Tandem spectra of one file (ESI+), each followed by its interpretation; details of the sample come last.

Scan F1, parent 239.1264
81.0331 ... 342 [C5H5O+]
83.0850 ... 128 [C6H11+]
93.0694 ... 908 [C7H9+]
95.0122 ... 144 [C5H3O2+]
95.0850 ... 257 [C7H11+]
111.0798 ... 155 [C7H11O+]
119.0848 ... 191 [C9H11+]
121.0641 ... 204 [C8H9O+]
133.1004 ... 239 [C10H13+]
139.0746 ... 571 [C8H11O2+]
157.0851 ... 296 [C8H13O3+ (C5H6O lost)]
161.0952 ... 1000 [C11H13O+ (C2H6O3 lost)]
175.1471 ... 176
207.1004 ... 668 [C12H15O3+ (CH4O lost)]
Likely formula C13H18O4 ([M+H]+, ion C13H19O4+). RT 7.9 min.
Possible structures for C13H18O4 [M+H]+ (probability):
methyl 8-(furan-2-yl)-8-oxooctanoate, COC(=O)CCCCCCC(=O)c1ccco1 0.29
none of these 0.71

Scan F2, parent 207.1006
81.0330 ... 447 [C5H5O+]
84.9592 ... 215
89.0591 ... 196
91.0536 ... 161 [C7H7+]
93.0694 ... 1000 [C7H9+]
95.0122 ... 154 [C5H3O2+]
95.0849 ... 117 [C7H11+]
121.0641 ... 153 [C8H9O+ (C4H6O2 lost)]
133.1004 ... 200 [C10H13+ (C2H2O3 lost)]
139.0746 ... 233 [C8H11O2+ (C4H4O lost)]
143.0847 ... 150 [C11H11+ (CH2O2 + H2O lost)]
147.1160 ... 109
161.0951 ... 785 [C11H13O+ (CH2O2 lost)]
207.1002 ... 197 [C12H15O3+ precursor]
Composition C12H15O3+; not identified further. May be an in-source fragment. RT 7.9 min.

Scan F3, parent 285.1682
81.0694 ... 90 [C6H9+]
95.0849 ... 88 [C7H11+]
107.0849 ... 97 [C8H11+]
109.1006 ... 106 [C8H13+]
123.0433 ... 561 [C7H7O2+]
147.0796 ... 83 [C10H11O+]
161.1315 ... 210 [C12H17+]
171.1157 ... 78 [C13H15+]
189.1264 ... 219 [C13H17O+ (C2H8O4 lost)]
207.1368 ... 134 [C13H19O2+ (C2H6O3 lost)]
235.1315 ... 335 [C14H19O3+ (CH6O2 lost)]
249.1833 ... 87
253.1420 ... 1000 [C14H21O4+ (CH4O lost)]
267.1939 ... 74
Likely formula C15H24O5 ([M+H]+, ion C15H25O5+). RT 8.0 min.

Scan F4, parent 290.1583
59.0490 ... 33
69.0332 ... 1000 [C4H5O+]
95.0849 ... 26
101.0591 ... 67 [C5H9O2+]
135.0797 ... 24
155.0694 ... 235 [C8H11O3+]
163.1106 ... 25
209.1157 ... 54 [C12H17O3+ (CH7NO3 lost)]
227.1265 ... 103 [C12H19O4+ (CH5NO2 lost)]
241.1413 ... 49
258.1829 ... 28
272.1732 ... 74
272.2012 ... 24
272.2357 ... 328
Likely formula C13H20O6 ([M+NH4]+, ion C13H24NO6+). RT 8.0 min.

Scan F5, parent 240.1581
67.0540 ... 165 [C5H7+]
81.0694 ... 393 [C6H9+]
83.0850 ... 96 [C6H11+]
93.0694 ... 94 [C7H9+]
95.0850 ... 694 [C7H11+]
107.0849 ... 116 [C8H11+]
109.1006 ... 214 [C8H13+]
121.1005 ... 219 [C9H13+]
131.0848 ... 122 [C10H11+]
135.1161 ... 85 [C10H15+]
177.1628 ... 94
187.1471 ... 153
191.1056 ... 1000 [C12H15O2+ (CH7NO lost)]
223.1680 ... 210
Likely formula C13H18O3 ([M+NH4]+, ion C13H22NO3+). RT 8.0 min.

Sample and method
Source given for the study: environmental samples
Sample metadata: method: laboratory 30; extract: PPL solid-phase extraction; material: algae extract
Dataset: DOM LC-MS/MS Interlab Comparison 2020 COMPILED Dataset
